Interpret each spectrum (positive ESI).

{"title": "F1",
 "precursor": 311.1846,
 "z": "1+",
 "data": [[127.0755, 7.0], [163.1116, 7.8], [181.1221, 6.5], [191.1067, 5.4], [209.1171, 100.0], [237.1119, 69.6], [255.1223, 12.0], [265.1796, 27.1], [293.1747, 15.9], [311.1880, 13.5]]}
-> The ion is C17H27O5+. It comes off at 504 s.
Peak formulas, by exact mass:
127.0755 = C7H11O2+
163.1116 = C11H15O+
181.1221 = C11H17O2+
191.1067 = C12H15O2+
209.1171 = C12H17O3+
237.1119 = C13H17O4+
255.1223 = C13H19O5+
265.1796 = C16H25O3+
293.1747 = C17H25O4+
311.1880 = C17H27O5+ (precursor)

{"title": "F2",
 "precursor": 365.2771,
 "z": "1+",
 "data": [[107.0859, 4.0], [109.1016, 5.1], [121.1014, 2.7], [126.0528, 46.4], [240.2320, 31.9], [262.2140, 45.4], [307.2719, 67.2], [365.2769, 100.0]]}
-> [M+Na]+ of C19H38N2O3: Lauramidopropyl betaine, CCCCCCCCCCCC(=O)NCCC[N+](C)(C)CC(=O)[O-], or an isomer much like it. Class: Carboxylic acids and derivatives. It comes off at 512 s.
Ranked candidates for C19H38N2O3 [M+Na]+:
91% Lauramidopropyl betaine, CCCCCCCCCCCC(=O)NCCC[N+](C)(C)CC(=O)[O-]
9% other
Peak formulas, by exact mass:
107.0859 = C8H11+
109.1016 = C8H13+
126.0528 = C4H9NNaO2+
240.2320 = C15H30NO+
262.2140 = C15H29NNaO+
307.2719 = C17H36N2NaO+
365.2769 = C19H38N2NaO3+ (precursor)

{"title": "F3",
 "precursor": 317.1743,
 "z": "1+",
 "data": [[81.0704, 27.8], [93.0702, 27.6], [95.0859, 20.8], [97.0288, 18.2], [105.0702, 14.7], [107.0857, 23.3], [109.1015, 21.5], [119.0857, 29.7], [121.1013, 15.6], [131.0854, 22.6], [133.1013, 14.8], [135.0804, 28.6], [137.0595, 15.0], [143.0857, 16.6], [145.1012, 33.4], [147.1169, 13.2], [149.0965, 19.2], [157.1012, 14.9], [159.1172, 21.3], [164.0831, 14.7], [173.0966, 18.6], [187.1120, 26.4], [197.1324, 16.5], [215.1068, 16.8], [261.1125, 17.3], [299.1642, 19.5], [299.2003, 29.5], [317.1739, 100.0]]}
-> The ion is C19H25O4+. It comes off at 514 s.
Peak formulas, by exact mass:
81.0704 = C6H9+
93.0702 = C7H9+
95.0859 = C7H11+
97.0288 = C5H5O2+
105.0702 = C8H9+
107.0857 = C8H11+
109.1015 = C8H13+
119.0857 = C9H11+
131.0854 = C10H11+
137.0595 = C8H9O2+
143.0857 = C11H11+
147.1169 = C11H15+
149.0965 = C10H13O+
157.1012 = C12H13+
164.0831 = C10H12O2+•
173.0966 = C12H13O+
187.1120 = C13H15O+
197.1324 = C15H17+
215.1068 = C14H15O2+
261.1125 = C15H17O4+
299.1642 = C19H23O3+
317.1739 = C19H25O4+ (precursor)

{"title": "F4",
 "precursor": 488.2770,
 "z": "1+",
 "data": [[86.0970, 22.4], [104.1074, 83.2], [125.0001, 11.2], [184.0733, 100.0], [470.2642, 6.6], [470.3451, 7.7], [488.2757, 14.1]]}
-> Fragments are those of a lysophosphatidylcholine. Mass fits LPC 16:4, C24H42NO7P, as [M+H]+. Double-bond position and branching are not determined. It comes off at 523 s.
Peak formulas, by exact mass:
86.0970 = C5H12N+
104.1074 = C5H14NO+
125.0001 = C2H6O4P+
184.0733 = C5H15NO4P+
488.2757 = C24H43NO7P+ (precursor)

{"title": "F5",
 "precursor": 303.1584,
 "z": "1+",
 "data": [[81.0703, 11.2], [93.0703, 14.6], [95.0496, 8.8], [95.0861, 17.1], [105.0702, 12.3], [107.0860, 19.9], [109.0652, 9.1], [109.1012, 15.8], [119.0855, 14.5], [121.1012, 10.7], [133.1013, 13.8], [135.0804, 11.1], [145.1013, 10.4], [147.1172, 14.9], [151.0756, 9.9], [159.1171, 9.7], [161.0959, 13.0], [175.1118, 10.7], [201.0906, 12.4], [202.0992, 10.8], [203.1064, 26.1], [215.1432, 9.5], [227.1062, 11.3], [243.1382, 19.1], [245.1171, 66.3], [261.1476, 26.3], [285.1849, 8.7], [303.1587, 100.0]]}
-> The ion is C18H23O4+. It comes off at 527 s.
Peak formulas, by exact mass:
81.0703 = C6H9+
93.0703 = C7H9+
95.0496 = C6H7O+
95.0861 = C7H11+
105.0702 = C8H9+
107.0860 = C8H11+
109.0652 = C7H9O+
109.1012 = C8H13+
119.0855 = C9H11+
147.1172 = C11H15+
151.0756 = C9H11O2+
161.0959 = C11H13O+
175.1118 = C12H15O+
201.0906 = C13H13O2+
202.0992 = C13H14O2+•
203.1064 = C13H15O2+
215.1432 = C15H19O+
227.1062 = C15H15O2+
243.1382 = C16H19O2+
245.1171 = C15H17O3+
303.1587 = C18H23O4+ (precursor)

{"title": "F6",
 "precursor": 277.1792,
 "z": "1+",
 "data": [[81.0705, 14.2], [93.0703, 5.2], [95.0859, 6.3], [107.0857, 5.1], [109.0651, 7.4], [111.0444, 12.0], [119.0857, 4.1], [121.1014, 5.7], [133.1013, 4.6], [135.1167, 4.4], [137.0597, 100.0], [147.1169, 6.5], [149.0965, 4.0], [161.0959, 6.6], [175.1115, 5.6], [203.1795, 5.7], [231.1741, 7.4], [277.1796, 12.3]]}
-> The ion is C17H25O3+. It comes off at 528 s.
Peak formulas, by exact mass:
81.0705 = C6H9+
93.0703 = C7H9+
95.0859 = C7H11+
107.0857 = C8H11+
109.0651 = C7H9O+
111.0444 = C6H7O2+
119.0857 = C9H11+
135.1167 = C10H15+
137.0597 = C8H9O2+
147.1169 = C11H15+
149.0965 = C10H13O+
161.0959 = C11H13O+
175.1115 = C12H15O+
203.1795 = C15H23+
231.1741 = C16H23O+
277.1796 = C17H25O3+ (precursor)

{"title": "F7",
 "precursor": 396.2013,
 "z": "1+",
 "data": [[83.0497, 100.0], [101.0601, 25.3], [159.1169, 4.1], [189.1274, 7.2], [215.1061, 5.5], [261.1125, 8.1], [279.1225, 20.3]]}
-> Likely formula C20H26O7 ([M+NH4]+, ion C20H30NO7+). It comes off at 529 s.
Peak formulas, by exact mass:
83.0497 = C5H7O+
101.0601 = C5H9O2+
189.1274 = C13H17O+
215.1061 = C14H15O2+
261.1125 = C15H17O4+
279.1225 = C15H19O5+

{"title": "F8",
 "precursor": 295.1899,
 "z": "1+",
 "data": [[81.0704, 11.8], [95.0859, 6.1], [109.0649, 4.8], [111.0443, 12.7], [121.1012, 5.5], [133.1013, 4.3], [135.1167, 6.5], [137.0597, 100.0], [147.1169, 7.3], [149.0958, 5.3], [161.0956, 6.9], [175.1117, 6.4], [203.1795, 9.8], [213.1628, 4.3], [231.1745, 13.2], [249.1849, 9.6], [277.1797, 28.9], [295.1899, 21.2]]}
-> Likely formula C17H26O4 ([M+H]+, ion C17H27O4+). It comes off at 530 s.
Peak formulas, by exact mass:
81.0704 = C6H9+
95.0859 = C7H11+
109.0649 = C7H9O+
111.0443 = C6H7O2+
135.1167 = C10H15+
137.0597 = C8H9O2+
147.1169 = C11H15+
149.0958 = C10H13O+
161.0956 = C11H13O+
175.1117 = C12H15O+
203.1795 = C15H23+
231.1745 = C16H23O+
249.1849 = C16H25O2+
277.1797 = C17H25O3+
295.1899 = C17H27O4+ (precursor)

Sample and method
Source given for the study: environmental samples
MS platform: Q Exactive
Study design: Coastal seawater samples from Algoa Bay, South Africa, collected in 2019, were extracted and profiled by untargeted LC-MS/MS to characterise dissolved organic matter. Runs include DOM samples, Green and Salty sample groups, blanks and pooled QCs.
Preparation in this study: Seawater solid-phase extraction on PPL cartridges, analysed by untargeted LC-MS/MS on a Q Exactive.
Material: coastal sea water DOM
Extract: PPL solid-phase extraction
Study: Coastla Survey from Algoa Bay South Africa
